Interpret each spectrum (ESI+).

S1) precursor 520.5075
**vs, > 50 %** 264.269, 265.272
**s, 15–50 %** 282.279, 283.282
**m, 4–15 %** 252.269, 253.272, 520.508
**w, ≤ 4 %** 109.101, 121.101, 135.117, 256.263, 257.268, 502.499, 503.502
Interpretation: Fragments are those of a ceramide. Mass fits Cer 18:1;O2/16:0, C34H67NO3, as [M+H-H2O]+. Double-bond positions are not determined. Observed at 3357 s.
Peak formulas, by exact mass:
252.269: C17H34N+
264.269: C18H34N+
282.279: C18H36NO+
520.508: C34H66NO2+ precursor

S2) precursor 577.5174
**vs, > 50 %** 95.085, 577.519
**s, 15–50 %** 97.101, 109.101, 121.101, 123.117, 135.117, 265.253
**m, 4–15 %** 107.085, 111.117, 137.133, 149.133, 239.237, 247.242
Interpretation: The ion is C37H69O4+. Class: Glycerolipids. Observed at 3364 s.
Peak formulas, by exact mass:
95.085: C7H11+
97.101: C7H13+
107.085: C8H11+
109.101: C8H13+
111.117: C8H15+
121.101: C9H13+
123.117: C9H15+
135.117: C10H15+
137.133: C10H17+
149.133: C11H17+
239.237: C16H31O+
247.242: C18H31+
265.253: C18H33O+
577.519: C37H69O4+ precursor

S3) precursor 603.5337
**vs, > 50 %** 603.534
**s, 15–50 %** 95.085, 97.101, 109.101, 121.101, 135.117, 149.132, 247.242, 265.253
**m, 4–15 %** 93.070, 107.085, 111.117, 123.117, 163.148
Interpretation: Likely formula C39H72O5 ([M+H-H2O]+, ion C39H71O4+). Class: Glycerolipids. Observed at 3383 s.
Peak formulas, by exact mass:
93.070: C7H9+
95.085: C7H11+
97.101: C7H13+
107.085: C8H11+
109.101: C8H13+
111.117: C8H15+
121.101: C9H13+
123.117: C9H15+
135.117: C10H15+
149.132: C11H17+
163.148: C12H19+
247.242: C18H31+
265.253: C18H33O+
603.534: C39H71O4+ precursor

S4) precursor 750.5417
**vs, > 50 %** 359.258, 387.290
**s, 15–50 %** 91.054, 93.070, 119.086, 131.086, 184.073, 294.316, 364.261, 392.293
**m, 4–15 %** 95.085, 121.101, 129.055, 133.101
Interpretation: The ion is C43H77NO7P+. Class: Glycerophospholipids. Observed at 3395 s.
Peak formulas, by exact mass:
91.054: C7H7+
93.070: C7H9+
95.085: C7H11+
119.086: C9H11+
121.101: C9H13+
129.055: C6H9O3+
131.086: C10H11+
133.101: C10H13+
184.073: C5H15NO4P+
294.316: C20H40N+
359.258: C23H35O3+
364.261: C18H39NO4P+
387.290: C25H39O3+
392.293: C20H43NO4P+

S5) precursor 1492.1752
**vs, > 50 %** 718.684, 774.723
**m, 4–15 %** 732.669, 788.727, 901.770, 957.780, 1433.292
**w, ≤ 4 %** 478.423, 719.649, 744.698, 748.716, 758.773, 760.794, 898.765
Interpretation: Not annotated. Observed at 3433 s.

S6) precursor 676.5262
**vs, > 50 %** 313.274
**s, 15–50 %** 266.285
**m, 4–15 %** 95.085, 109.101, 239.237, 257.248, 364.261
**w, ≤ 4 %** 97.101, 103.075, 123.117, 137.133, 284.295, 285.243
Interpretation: Likely formula C37H74NO7P ([M+H]+, ion C37H75NO7P+). Class: Glycerophospholipids. Observed at 3447 s.
Peak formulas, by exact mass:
95.085: C7H11+
109.101: C8H13+
239.237: C16H31O+
257.248: C16H33O2+
266.285: C18H36N+
313.274: C19H37O3+
364.261: C18H39NO4P+

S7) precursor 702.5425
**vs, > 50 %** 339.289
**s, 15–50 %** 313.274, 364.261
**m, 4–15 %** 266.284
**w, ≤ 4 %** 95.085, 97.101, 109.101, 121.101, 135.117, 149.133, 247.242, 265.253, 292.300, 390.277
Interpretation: Likely formula C39H76NO7P ([M+H]+, ion C39H77NO7P+). Class: Glycerophospholipids. Observed at 3455 s.
Peak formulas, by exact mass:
266.284: C18H36N+
313.274: C19H37O3+
339.289: C21H39O3+
364.261: C18H39NO4P+

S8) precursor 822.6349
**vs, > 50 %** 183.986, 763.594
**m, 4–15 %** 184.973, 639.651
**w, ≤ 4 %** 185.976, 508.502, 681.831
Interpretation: No confident match or formula. Observed at 3460 s.

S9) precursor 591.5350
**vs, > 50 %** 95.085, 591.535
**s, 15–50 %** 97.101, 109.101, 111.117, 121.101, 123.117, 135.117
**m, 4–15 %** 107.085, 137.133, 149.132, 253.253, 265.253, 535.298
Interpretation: Likely formula C38H72O5 ([M+H-H2O]+, ion C38H71O4+). Class: Glycerolipids. Observed at 3461 s.
Peak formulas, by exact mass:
95.085: C7H11+
97.101: C7H13+
107.085: C8H11+
109.101: C8H13+
111.117: C8H15+
121.101: C9H13+
123.117: C9H15+
135.117: C10H15+
137.133: C10H17+
149.132: C11H17+
253.253: C17H33O+
265.253: C18H33O+
591.535: C38H71O4+ precursor

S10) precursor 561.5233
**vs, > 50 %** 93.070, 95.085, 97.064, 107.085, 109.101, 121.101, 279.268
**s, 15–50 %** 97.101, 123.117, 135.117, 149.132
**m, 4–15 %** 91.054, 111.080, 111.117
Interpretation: Tentative composition C37H69O3+. Observed at 3465 s.
Peak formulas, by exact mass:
91.054: C7H7+
93.070: C7H9+
95.085: C7H11+
97.064: C6H9O+
97.101: C7H13+
107.085: C8H11+
109.101: C8H13+
111.080: C7H11O+
111.117: C8H15+
121.101: C9H13+
123.117: C9H15+
135.117: C10H15+
149.132: C11H17+
279.268: C19H35O+

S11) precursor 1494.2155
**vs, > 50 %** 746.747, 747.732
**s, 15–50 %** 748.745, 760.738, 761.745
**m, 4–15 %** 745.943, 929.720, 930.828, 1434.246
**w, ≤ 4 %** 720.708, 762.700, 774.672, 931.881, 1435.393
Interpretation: No confident match or formula. Observed at 3466 s.

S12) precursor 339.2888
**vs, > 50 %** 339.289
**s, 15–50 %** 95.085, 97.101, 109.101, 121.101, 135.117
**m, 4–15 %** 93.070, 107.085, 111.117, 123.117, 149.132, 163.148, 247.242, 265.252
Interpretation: The ion is C21H39O3+. Observed at 3477 s.
Peak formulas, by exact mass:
93.070: C7H9+
95.085: C7H11+
97.101: C7H13+
107.085: C8H11+
109.101: C8H13+
111.117: C8H15+
121.101: C9H13+
123.117: C9H15+
135.117: C10H15+
149.132: C11H17+ (loss of C10H22O3)
163.148: C12H19+ (loss of C9H20O3)
247.242: C18H31+ (loss of C3H8O3)
265.252: C18H33O+ (loss of C3H6O2)
339.289: C21H39O3+ precursor

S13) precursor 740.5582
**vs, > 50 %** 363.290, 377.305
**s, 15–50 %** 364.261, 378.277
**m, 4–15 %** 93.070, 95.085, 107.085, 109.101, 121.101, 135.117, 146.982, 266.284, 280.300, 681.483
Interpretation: The ion is C42H79NO7P+. Class: Glycerophospholipids. Observed at 3487 s.
Peak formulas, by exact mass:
93.070: C7H9+
95.085: C7H11+
107.085: C8H11+
109.101: C8H13+
121.101: C9H13+
135.117: C10H15+
266.284: C18H36N+
280.300: C19H38N+
363.290: C23H39O3+
364.261: C18H39NO4P+
377.305: C24H41O3+
378.277: C19H41NO4P+
681.483: C39H70O7P+ (loss of C3H9N)

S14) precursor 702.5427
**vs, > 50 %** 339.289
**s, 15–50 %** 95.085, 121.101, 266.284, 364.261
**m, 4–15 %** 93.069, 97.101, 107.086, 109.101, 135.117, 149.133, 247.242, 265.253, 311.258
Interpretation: Likely formula C39H76NO7P ([M+H]+, ion C39H77NO7P+). Class: Glycerophospholipids. Observed at 3517 s.
Peak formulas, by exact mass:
93.069: C7H9+
95.085: C7H11+
97.101: C7H13+
107.086: C8H11+
109.101: C8H13+
121.101: C9H13+
135.117: C10H15+
149.133: C11H17+
247.242: C18H31+
265.253: C18H33O+
266.284: C18H36N+
311.258: C19H35O3+
339.289: C21H39O3+
364.261: C18H39NO4P+

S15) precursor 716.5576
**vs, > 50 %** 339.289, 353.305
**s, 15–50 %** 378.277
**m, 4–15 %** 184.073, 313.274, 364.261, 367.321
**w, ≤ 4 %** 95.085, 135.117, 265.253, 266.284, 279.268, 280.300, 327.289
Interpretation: Likely formula C40H78NO7P ([M+H]+, ion C40H79NO7P+). Class: Glycerophospholipids. Observed at 3541 s.
Peak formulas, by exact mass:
184.073: C5H15NO4P+
313.274: C19H37O3+
339.289: C21H39O3+
353.305: C22H41O3+
364.261: C18H39NO4P+
367.321: C23H43O3+
378.277: C19H41NO4P+

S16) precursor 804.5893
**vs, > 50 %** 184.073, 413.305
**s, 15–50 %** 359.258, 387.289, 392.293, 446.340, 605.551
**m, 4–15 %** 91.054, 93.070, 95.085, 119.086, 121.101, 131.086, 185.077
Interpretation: The ion is C47H83NO7P+. Class: Glycerophospholipids. Observed at 3573 s.
Peak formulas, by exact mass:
91.054: C7H7+
93.070: C7H9+
95.085: C7H11+
119.086: C9H11+
121.101: C9H13+
131.086: C10H11+
184.073: C5H15NO4P+
359.258: C23H35O3+
387.289: C25H39O3+
392.293: C20H43NO4P+
413.305: C27H41O3+
446.340: C24H49NO4P+
605.551: C39H73O4+ (loss of C8H10NO3P)

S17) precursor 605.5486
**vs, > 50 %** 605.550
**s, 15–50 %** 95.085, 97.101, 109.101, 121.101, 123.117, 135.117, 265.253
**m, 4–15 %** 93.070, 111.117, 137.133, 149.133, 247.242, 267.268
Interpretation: Likely formula C39H74O5 ([M+H-H2O]+, ion C39H73O4+). Class: Glycerolipids. Observed at 3587 s.
Peak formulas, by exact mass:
93.070: C7H9+
95.085: C7H11+
97.101: C7H13+
109.101: C8H13+
111.117: C8H15+
121.101: C9H13+
123.117: C9H15+
135.117: C10H15+
137.133: C10H17+
149.133: C11H17+
247.242: C18H31+
265.253: C18H33O+
267.268: C18H35O+
605.550: C39H73O4+ precursor

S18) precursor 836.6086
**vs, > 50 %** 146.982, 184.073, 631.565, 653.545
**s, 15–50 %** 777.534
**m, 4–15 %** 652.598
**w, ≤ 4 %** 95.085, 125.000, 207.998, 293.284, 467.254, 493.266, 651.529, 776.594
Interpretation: Ion C46H88NNaO8P+; neutral C46H88NO8P, RDBE 4; structure open. Observed at 3610 s.
Peak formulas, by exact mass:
146.982: C2H5NaO4P+
652.598: C42H79NNaO2+ (loss of C4H9O6P)

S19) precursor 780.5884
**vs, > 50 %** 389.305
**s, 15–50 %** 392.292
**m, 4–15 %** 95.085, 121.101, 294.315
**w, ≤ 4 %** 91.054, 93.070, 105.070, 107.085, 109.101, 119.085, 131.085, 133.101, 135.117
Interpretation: The ion is C45H83NO7P+. Class: Glycerophospholipids. Observed at 3615 s.
Peak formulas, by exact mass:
95.085: C7H11+
121.101: C9H13+
294.315: C20H40N+
389.305: C25H41O3+
392.292: C20H43NO4P+

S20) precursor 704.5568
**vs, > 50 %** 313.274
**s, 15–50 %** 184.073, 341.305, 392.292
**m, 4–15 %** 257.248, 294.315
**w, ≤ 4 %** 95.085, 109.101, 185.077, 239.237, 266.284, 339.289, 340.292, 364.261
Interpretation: PE O-34:1, C39H78NO7P, [M+H]+ (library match). (ether phosphatidylethanolamine). Observed at 3616 s.
Peak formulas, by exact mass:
95.085: C7H11+
109.101: C8H13+
184.073: C5H15NO4P+
239.237: C16H31O+
257.248: C16H33O2+
294.315: C20H40N+
313.274: C19H37O3+
341.305: C21H41O3+
392.292: C20H43NO4P+

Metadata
Species: Homo sapiens
Mass spectrometer: LTQ Orbitrap Velos
Method: lipidomics, positive mode
Treatment: mock infection
Time: 0 hours
Material: Calu-3 2B4 cells
Dataset: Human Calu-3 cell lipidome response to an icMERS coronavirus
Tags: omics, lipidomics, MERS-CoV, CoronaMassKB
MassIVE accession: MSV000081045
